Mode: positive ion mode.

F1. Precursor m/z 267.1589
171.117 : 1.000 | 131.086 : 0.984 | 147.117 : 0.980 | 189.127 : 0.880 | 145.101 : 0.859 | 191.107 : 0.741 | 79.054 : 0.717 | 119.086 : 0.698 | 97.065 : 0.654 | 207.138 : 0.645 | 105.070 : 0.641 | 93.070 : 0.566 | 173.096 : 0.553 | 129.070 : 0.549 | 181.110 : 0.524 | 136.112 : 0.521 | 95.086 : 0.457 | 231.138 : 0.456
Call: Ion formula probably C15H23O4+. Estimated probability 0.80. It comes off at 3.3 min.
Peak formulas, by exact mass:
231.138 C15H19O2+
207.138 C13H19O2+
191.107 C12H15O2+
189.127 C13H17O+
173.096 C12H13O+
171.117 C13H15+
147.117 C11H15+
145.101 C11H13+
131.086 C10H11+
129.070 C10H9+
119.086 C9H11+
105.070 C8H9+
97.065 C6H9O+
95.086 C7H11+
93.070 C7H9+
79.054 C6H7+

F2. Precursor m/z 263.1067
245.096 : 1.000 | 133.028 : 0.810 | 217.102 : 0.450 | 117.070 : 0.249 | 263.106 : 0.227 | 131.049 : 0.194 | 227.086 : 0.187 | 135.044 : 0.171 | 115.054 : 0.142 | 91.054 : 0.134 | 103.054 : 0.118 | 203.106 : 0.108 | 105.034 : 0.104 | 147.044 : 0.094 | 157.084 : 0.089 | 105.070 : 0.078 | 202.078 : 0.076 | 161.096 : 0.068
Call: The ion is C18H15O2+. Estimated probability 1.00. It comes off at 3.4 min.
Peak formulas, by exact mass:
263.106 C18H15O2+ (precursor)
245.096 C18H13O+
227.086 C18H11+
217.102 C17H13+
147.044 C9H7O2+
135.044 C8H7O2+
133.028 C8H5O2+
131.049 C9H7O+
117.070 C9H9+
115.054 C9H7+
105.070 C8H9+
105.034 C7H5O+
103.054 C8H7+
91.054 C7H7+

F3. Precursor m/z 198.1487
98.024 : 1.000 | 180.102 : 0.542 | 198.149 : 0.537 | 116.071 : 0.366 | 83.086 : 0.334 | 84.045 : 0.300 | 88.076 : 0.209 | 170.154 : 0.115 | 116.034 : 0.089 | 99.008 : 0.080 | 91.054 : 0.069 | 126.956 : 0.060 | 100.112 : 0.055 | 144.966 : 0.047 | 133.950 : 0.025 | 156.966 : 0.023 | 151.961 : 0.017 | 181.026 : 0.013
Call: The ion is C11H20NO2+. Estimated probability 0.93. It comes off at 3.2 min.
Peak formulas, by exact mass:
198.149 C11H20NO2+ (precursor)
170.154 C10H20NO+
116.071 C5H10NO2+
100.112 C6H14N+
98.024 C4H4NO2+
91.054 C7H7+
88.076 C4H10NO+
84.045 C4H6NO+
83.086 C6H11+

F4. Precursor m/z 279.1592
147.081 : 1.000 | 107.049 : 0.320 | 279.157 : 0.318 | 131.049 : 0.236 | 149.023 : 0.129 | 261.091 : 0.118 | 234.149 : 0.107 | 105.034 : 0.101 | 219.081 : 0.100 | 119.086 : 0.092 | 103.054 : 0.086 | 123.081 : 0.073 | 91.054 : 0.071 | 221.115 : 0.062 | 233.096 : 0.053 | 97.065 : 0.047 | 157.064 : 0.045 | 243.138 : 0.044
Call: The ion is C16H23O4+. Estimated probability 1.00. It comes off at 3.2 min.
Peak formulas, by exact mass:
279.157 C16H23O4+ (precursor)
243.138 C16H19O2+
149.023 C8H5O3+
147.081 C10H11O+
131.049 C9H7O+
119.086 C9H11+
107.049 C7H7O+
105.034 C7H5O+
103.054 C8H7+
97.065 C6H9O+
91.054 C7H7+

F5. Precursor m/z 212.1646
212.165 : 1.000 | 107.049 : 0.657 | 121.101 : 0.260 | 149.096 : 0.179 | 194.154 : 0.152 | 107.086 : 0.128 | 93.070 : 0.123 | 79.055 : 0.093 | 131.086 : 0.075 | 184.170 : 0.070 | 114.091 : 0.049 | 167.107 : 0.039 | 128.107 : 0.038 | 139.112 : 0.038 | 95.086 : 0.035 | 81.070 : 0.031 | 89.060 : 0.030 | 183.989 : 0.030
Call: The ion is C12H22NO2+. Estimated probability 1.00. It comes off at 3.3 min.
Peak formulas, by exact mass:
212.165 C12H22NO2+ (precursor)
194.154 C12H20NO+
184.170 C11H22NO+
167.107 C10H15O2+
149.096 C10H13O+
139.112 C9H15O+
131.086 C10H11+
128.107 C7H14NO+
121.101 C9H13+
114.091 C6H12NO+
107.086 C8H11+
107.049 C7H7O+
95.086 C7H11+
93.070 C7H9+
81.070 C6H9+
79.055 C6H7+

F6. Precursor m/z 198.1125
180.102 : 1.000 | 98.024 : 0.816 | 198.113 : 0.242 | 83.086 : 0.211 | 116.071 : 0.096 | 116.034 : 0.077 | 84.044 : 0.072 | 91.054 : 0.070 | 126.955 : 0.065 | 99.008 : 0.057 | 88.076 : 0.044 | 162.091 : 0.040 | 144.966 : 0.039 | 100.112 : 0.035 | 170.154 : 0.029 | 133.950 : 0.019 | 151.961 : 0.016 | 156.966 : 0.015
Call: Ion C10H16NO3+, likely [M+H]+ of C10H15NO3; structure open. Estimated probability 0.93. It comes off at 3.3 min.
Chance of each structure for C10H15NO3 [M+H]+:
4-(cyclohexylamino)-4-oxobut-2-enoic acid, O=C(O)C=CC(=O)NC1CCCCC1: 0.17
none of these: 0.83
Peak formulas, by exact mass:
198.113 C10H16NO3+ (precursor)
180.102 C10H14NO2+
116.071 C5H10NO2+
116.034 C4H6NO3+
99.008 C4H3O3+
98.024 C4H4NO2+
91.054 C7H7+
88.076 C4H10NO+
84.044 C4H6NO+
83.086 C6H11+

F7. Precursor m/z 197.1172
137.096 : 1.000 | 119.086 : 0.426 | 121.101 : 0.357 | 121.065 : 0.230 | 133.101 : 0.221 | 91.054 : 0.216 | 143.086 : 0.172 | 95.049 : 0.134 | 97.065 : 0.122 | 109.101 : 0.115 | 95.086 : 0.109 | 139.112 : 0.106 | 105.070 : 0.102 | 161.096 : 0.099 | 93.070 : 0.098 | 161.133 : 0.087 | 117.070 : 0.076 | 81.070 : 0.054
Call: The ion is C11H17O3+. Estimated probability 1.00. It comes off at 3.2 min.
Peak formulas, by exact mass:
161.096 C11H13O+
143.086 C11H11+
139.112 C9H15O+
137.096 C9H13O+
133.101 C10H13+
121.101 C9H13+
121.065 C8H9O+
119.086 C9H11+
117.070 C9H9+
109.101 C8H13+
105.070 C8H9+
97.065 C6H9O+
95.086 C7H11+
95.049 C6H7O+
93.070 C7H9+
91.054 C7H7+
81.070 C6H9+

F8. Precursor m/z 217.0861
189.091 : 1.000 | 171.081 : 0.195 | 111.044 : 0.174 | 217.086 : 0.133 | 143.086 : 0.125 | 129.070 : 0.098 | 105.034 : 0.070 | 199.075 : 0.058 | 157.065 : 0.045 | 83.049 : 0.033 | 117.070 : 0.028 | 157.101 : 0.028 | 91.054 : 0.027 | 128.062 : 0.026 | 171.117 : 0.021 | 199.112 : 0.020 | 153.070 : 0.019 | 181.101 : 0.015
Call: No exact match. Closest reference: Caffeic acid, O=C(O)C=Cc1ccc(O)c(O)c1 ([M+H-H2O]+ 163.0390), shifted by +54.0470 (+C4H6). 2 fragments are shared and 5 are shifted. That gives C13H13O3+. The formula is firmer than the structure. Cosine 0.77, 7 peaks. It comes off at 3.1 min.
Peak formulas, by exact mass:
217.086 C13H13O3+ (precursor)
199.075 C13H11O2+
189.091 C12H13O2+
171.081 C12H11O+
143.086 C11H11+
117.070 C9H9+

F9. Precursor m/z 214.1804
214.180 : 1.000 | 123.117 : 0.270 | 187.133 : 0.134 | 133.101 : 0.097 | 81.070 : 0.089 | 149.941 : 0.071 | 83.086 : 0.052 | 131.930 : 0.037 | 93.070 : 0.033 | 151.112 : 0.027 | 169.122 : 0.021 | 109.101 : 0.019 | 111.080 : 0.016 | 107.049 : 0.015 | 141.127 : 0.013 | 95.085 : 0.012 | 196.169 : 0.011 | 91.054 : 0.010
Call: The ion is C12H24NO2+. Estimated probability 1.00. It comes off at 3.2 min.
Peak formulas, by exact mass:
214.180 C12H24NO2+ (precursor)
196.169 C12H22NO+
169.122 C10H17O2+
151.112 C10H15O+
141.127 C9H17O+
133.101 C10H13+
123.117 C9H15+
111.080 C7H11O+
109.101 C8H13+
107.049 C7H7O+
95.085 C7H11+
93.070 C7H9+
83.086 C6H11+
81.070 C6H9+

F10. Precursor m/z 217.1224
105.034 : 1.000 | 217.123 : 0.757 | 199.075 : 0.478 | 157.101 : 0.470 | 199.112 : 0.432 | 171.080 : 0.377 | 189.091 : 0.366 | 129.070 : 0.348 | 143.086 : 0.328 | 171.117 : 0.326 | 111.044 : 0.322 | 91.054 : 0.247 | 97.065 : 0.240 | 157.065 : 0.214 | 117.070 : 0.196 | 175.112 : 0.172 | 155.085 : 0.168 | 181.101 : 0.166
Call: The ion is C14H17O2+. Estimated probability 0.99. It comes off at 3.2 min.
Peak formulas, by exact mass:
217.123 C14H17O2+ (precursor)
199.112 C14H15O+
189.091 C12H13O2+
181.101 C14H13+
175.112 C12H15O+
171.117 C13H15+
171.080 C12H11O+
157.101 C12H13+
157.065 C11H9O+
155.085 C12H11+
143.086 C11H11+
129.070 C10H9+
117.070 C9H9+
111.044 C6H7O2+
105.034 C7H5O+
97.065 C6H9O+
91.054 C7H7+

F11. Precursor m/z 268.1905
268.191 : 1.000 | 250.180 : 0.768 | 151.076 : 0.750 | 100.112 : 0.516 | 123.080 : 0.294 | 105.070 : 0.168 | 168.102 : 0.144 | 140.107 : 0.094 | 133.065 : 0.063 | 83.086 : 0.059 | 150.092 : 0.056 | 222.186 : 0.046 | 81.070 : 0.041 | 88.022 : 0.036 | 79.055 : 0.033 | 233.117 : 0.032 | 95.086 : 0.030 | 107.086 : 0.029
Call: Ion C15H26NO3+, likely [M+H]+ of C15H25NO3; structure open. Estimated probability 0.87. It comes off at 3.4 min.
Peak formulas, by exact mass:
268.191 C15H26NO3+ (precursor)
250.180 C15H24NO2+
222.186 C14H24NO+
168.102 C9H14NO2+
151.076 C9H11O2+
150.092 C9H12NO+
140.107 C8H14NO+
133.065 C9H9O+
105.070 C8H9+
100.112 C6H14N+
83.086 C6H11+
81.070 C6H9+
79.055 C6H7+

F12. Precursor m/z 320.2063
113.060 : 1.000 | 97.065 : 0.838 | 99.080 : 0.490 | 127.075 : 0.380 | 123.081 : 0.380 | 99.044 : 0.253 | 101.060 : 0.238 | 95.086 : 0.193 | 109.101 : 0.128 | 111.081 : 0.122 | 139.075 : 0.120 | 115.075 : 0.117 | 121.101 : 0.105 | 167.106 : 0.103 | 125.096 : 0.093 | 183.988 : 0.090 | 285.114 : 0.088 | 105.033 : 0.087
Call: Ion C15H30NO6+, likely [M+NH4]+ of C15H26O6; structure open. Estimated probability 0.95. It comes off at 3.0 min.
Chance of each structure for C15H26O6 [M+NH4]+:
CC1(C)OCC(C2OC(C)(C)OC2C2COC(C)(C)O2)O1: 0.21
none of these: 0.79
Peak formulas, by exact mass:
167.106 C10H15O2+
139.075 C8H11O2+
127.075 C7H11O2+
125.096 C8H13O+
121.101 C9H13+
115.075 C6H11O2+
113.060 C6H9O2+
111.081 C7H11O+
109.101 C8H13+
105.033 C7H5O+
101.060 C5H9O2+
99.080 C6H11O+
99.044 C5H7O2+
97.065 C6H9O+
95.086 C7H11+

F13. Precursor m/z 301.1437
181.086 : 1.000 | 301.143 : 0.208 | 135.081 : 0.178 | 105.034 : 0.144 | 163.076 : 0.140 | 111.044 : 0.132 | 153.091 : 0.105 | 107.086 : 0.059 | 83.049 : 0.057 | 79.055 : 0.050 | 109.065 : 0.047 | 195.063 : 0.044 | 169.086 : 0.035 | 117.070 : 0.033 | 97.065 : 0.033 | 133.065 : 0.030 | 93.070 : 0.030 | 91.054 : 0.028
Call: Ion formula probably C18H21O4+. Estimated probability 0.72. It comes off at 3.4 min.
Peak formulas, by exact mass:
301.143 C18H21O4+ (precursor)
181.086 C10H13O3+
163.076 C10H11O2+
153.091 C9H13O2+
135.081 C9H11O+
111.044 C6H7O2+
109.065 C7H9O+
107.086 C8H11+
105.034 C7H5O+
83.049 C5H7O+
79.055 C6H7+

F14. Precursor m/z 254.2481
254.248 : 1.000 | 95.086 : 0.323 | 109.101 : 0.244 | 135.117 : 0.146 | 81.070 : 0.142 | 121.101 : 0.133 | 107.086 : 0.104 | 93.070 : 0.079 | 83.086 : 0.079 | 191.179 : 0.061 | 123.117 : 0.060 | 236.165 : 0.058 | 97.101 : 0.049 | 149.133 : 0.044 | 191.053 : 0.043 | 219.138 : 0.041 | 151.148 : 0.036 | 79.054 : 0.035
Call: The ion is C16H32NO+. Estimated probability 0.99. It comes off at 3.4 min.
Chance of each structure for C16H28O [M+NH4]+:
3-methoxy-3,7,11-trimethyldodeca-1,6,10-triene, C=CC(C)(CCC=C(C)CCC=C(C)C)OC: 0.19
1-methoxy-3,7,11-trimethyldodeca-2,6,10-triene, COCC=C(C)CCC=C(C)CCC=C(C)C: 0.05
none of these: 0.76
Peak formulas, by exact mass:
254.248 C16H32NO+ (precursor)
191.179 C14H23+
151.148 C11H19+
135.117 C10H15+
123.117 C9H15+
121.101 C9H13+
109.101 C8H13+
107.086 C8H11+
97.101 C7H13+
95.086 C7H11+
93.070 C7H9+
83.086 C6H11+
81.070 C6H9+
79.054 C6H7+

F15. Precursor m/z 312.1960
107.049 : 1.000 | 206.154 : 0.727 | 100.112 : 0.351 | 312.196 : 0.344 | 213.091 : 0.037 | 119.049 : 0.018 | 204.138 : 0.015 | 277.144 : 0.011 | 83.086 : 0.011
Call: Ion C20H26NO2+, likely [M+H]+ of C20H25NO2; structure open. Estimated probability 0.92. It comes off at 3.1 min.
Peak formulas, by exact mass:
312.196 C20H26NO2+ (precursor)
206.154 C13H20NO+
107.049 C7H7O+
100.112 C6H14N+

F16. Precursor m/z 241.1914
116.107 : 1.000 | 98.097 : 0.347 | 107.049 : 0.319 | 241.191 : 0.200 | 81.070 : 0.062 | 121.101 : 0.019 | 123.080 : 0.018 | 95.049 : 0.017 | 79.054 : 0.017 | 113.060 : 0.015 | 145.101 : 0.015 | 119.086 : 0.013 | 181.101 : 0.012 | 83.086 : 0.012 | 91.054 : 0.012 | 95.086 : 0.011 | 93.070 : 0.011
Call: The ion is C13H25N2O2+. Estimated probability 1.00. It comes off at 3.1 min.
Peak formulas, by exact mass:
241.191 C13H25N2O2+ (precursor)
116.107 C6H14NO+
107.049 C7H7O+
98.097 C6H12N+
81.070 C6H9+

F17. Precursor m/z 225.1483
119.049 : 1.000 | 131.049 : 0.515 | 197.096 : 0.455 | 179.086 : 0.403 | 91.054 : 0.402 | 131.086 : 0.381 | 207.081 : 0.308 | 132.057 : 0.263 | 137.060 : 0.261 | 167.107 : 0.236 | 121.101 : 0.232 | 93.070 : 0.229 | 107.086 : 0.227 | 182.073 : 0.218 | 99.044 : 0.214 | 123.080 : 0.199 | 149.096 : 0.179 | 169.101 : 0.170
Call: The ion is C13H21O3+. Estimated probability 0.98. It comes off at 3.4 min.
Peak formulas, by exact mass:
167.107 C10H15O2+
149.096 C10H13O+
137.060 C8H9O2+
131.086 C10H11+
121.101 C9H13+
119.049 C8H7O+
107.086 C8H11+
99.044 C5H7O2+
93.070 C7H9+
91.054 C7H7+

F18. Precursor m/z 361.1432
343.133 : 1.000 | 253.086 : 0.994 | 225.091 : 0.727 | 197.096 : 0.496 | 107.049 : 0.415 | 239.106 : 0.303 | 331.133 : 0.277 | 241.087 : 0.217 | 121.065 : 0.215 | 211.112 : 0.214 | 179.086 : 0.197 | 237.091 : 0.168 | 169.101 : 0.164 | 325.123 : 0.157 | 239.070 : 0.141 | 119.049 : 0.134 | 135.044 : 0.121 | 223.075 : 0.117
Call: The ion is C23H21O4+. Possibly formed in the source. Estimated probability 0.99. It comes off at 3.1 min.
Peak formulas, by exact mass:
343.133 C23H19O3+
331.133 C22H19O3+
325.123 C23H17O2+
253.086 C16H13O3+
241.087 C15H13O3+
239.106 C16H15O2+
239.070 C15H11O3+
237.091 C16H13O2+
225.091 C15H13O2+
223.075 C15H11O2+
211.112 C15H15O+
197.096 C14H13O+
179.086 C14H11+
169.101 C13H13+
135.044 C8H7O2+
121.065 C8H9O+
119.049 C8H7O+
107.049 C7H7O+

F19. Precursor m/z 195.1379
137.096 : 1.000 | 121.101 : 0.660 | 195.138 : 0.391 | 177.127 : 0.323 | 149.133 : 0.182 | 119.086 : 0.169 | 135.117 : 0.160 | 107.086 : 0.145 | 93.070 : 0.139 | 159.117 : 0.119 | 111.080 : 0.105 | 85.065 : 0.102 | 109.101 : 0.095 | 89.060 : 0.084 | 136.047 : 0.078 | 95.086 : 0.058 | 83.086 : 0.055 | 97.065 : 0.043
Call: The ion is C12H19O2+. Estimated probability 1.00. It comes off at 3.3 min.
Peak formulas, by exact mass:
195.138 C12H19O2+ (precursor)
177.127 C12H17O+
159.117 C12H15+
149.133 C11H17+
137.096 C9H13O+
135.117 C10H15+
121.101 C9H13+
119.086 C9H11+
111.080 C7H11O+
109.101 C8H13+
107.086 C8H11+
97.065 C6H9O+
95.086 C7H11+
93.070 C7H9+
85.065 C5H9O+
83.086 C6H11+

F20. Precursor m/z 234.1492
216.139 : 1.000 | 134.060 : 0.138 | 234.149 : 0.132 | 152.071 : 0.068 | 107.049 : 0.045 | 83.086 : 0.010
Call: The ion is C14H20NO2+. Estimated probability 0.99. It comes off at 3.3 min.
Peak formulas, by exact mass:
234.149 C14H20NO2+ (precursor)
216.139 C14H18NO+
152.071 C8H10NO2+
134.060 C8H8NO+
107.049 C7H7O+

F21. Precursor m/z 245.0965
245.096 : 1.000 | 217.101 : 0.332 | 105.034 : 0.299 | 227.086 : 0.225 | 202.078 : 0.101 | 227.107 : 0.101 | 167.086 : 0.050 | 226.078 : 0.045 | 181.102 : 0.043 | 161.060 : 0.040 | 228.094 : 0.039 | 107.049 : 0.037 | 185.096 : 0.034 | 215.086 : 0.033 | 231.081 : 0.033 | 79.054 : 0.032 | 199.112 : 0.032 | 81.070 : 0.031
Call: The ion is C18H13O+. Estimated probability 0.98. It comes off at 3.2 min.
Peak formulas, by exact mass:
245.096 C18H13O+ (precursor)
231.081 C17H11O+
228.094 C18H12+•
227.086 C18H11+
226.078 C18H10+•
217.101 C17H13+
215.086 C17H11+
202.078 C16H10+•
107.049 C7H7O+
105.034 C7H5O+
79.054 C6H7+

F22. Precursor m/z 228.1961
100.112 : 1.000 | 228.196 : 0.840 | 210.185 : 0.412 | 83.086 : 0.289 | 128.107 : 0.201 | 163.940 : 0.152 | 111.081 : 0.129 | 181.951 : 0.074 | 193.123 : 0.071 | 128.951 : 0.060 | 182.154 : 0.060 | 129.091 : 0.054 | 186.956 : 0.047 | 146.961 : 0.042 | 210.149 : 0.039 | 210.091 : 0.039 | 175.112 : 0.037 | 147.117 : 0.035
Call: Ion C13H26NO2+, likely [M+H]+ of C13H25NO2; structure open. Estimated probability 0.95. It comes off at 3.1 min.
Peak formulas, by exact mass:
228.196 C13H26NO2+ (precursor)
210.185 C13H24NO+
182.154 C11H20NO+
129.091 C7H13O2+
128.107 C7H14NO+
111.081 C7H11O+
100.112 C6H14N+
83.086 C6H11+

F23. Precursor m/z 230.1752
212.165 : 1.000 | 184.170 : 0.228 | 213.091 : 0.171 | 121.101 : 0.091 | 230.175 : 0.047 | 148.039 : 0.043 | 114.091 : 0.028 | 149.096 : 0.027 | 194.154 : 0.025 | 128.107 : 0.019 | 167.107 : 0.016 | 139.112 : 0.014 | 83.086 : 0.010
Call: The ion is C12H24NO3+. Estimated probability 1.00. It comes off at 3.2 min.
Peak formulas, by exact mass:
230.175 C12H24NO3+ (precursor)
212.165 C12H22NO2+
184.170 C11H22NO+
121.101 C9H13+

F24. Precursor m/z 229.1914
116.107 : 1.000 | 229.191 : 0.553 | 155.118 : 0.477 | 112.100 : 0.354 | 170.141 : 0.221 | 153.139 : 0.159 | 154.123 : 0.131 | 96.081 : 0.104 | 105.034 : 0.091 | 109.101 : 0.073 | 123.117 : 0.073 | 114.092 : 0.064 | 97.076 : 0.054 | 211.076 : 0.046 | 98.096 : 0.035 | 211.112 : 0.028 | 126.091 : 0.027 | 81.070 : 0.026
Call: The ion is C12H25N2O2+. Estimated probability 0.95. It comes off at 3.4 min.
Peak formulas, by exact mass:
229.191 C12H25N2O2+ (precursor)
155.118 C8H15N2O+
154.123 C9H16NO+
153.139 C9H17N2+
123.117 C9H15+
116.107 C6H14NO+
114.092 C6H12NO+
109.101 C8H13+
105.034 C7H5O+
97.076 C5H9N2+
96.081 C6H10N+

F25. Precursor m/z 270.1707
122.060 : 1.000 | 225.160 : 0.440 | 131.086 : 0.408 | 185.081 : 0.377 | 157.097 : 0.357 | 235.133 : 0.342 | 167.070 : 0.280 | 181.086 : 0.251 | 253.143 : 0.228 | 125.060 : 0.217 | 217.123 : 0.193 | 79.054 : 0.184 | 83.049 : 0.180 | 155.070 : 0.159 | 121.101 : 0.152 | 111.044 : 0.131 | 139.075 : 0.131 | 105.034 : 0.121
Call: The ion is C14H24NO4+. Estimated probability 0.91. It comes off at 3.3 min.
Peak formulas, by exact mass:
253.143 C14H21O4+
235.133 C14H19O3+
217.123 C14H17O2+
185.081 C9H13O4+
181.086 C10H13O3+
167.070 C9H11O3+
155.070 C8H11O3+
139.075 C8H11O2+
131.086 C10H11+
125.060 C7H9O2+
121.101 C9H13+
111.044 C6H7O2+
105.034 C7H5O+
83.049 C5H7O+
79.054 C6H7+

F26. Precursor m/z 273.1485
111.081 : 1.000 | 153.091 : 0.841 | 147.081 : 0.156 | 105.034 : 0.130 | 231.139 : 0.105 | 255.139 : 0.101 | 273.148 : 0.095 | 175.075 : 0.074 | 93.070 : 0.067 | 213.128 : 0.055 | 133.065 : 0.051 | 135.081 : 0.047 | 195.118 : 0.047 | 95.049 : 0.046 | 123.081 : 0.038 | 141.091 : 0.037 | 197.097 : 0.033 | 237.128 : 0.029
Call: The ion is C17H21O3+. Likely class: Organooxygen compounds. Estimated probability 1.00. It comes off at 3.4 min.
Peak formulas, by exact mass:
273.148 C17H21O3+ (precursor)
255.139 C17H19O2+
231.139 C15H19O2+
213.128 C15H17O+
195.118 C15H15+
175.075 C11H11O2+
153.091 C9H13O2+
147.081 C10H11O+
135.081 C9H11O+
133.065 C9H9O+
111.081 C7H11O+
105.034 C7H5O+
95.049 C6H7O+
93.070 C7H9+

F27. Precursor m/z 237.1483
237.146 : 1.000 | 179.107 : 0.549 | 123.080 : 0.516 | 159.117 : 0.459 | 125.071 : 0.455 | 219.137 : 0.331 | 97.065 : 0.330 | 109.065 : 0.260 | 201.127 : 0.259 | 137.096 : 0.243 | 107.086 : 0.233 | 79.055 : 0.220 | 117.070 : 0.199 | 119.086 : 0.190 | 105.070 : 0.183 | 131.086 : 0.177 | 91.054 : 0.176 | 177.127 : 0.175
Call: No confident match or formula. It comes off at 3.0 min.

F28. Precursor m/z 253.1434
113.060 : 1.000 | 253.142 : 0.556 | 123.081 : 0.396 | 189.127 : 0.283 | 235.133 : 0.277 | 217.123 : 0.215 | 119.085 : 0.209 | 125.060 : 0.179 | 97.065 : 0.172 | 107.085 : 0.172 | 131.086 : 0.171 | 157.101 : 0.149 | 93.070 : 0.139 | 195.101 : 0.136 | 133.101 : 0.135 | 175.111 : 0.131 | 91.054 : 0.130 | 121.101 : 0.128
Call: The ion is C14H21O4+. Estimated probability 0.99. It comes off at 3.1 min.
Peak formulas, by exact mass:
253.142 C14H21O4+ (precursor)
235.133 C14H19O3+
217.123 C14H17O2+
195.101 C11H15O3+
189.127 C13H17O+
175.111 C12H15O+
157.101 C12H13+
133.101 C10H13+
131.086 C10H11+
125.060 C7H9O2+
121.101 C9H13+
119.085 C9H11+
113.060 C6H9O2+
107.085 C8H11+
97.065 C6H9O+
93.070 C7H9+
91.054 C7H7+

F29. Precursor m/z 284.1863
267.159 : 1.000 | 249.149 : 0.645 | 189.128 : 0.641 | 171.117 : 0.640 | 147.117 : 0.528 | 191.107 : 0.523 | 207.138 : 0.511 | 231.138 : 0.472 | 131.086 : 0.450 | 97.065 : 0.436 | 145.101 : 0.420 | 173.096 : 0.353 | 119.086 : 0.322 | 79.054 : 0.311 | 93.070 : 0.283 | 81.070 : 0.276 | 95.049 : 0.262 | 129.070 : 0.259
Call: Ion C15H26NO4+, likely [M+NH4]+ of C15H22O4; structure open. Estimated probability 0.99. It comes off at 3.3 min.
Peak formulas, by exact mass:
267.159 C15H23O4+
249.149 C15H21O3+
231.138 C15H19O2+
207.138 C13H19O2+
191.107 C12H15O2+
189.128 C13H17O+
173.096 C12H13O+
171.117 C13H15+
147.117 C11H15+
145.101 C11H13+
131.086 C10H11+
129.070 C10H9+
119.086 C9H11+
97.065 C6H9O+
95.049 C6H7O+
93.070 C7H9+
81.070 C6H9+
79.054 C6H7+

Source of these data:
Organism: Marinobacter
Acquired on: Q Exactive
Preparation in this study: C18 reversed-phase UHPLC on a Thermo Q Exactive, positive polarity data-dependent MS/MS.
Treatment: iron 3 mM
Dataset: Bacterial inhibitory zone exp 20190118
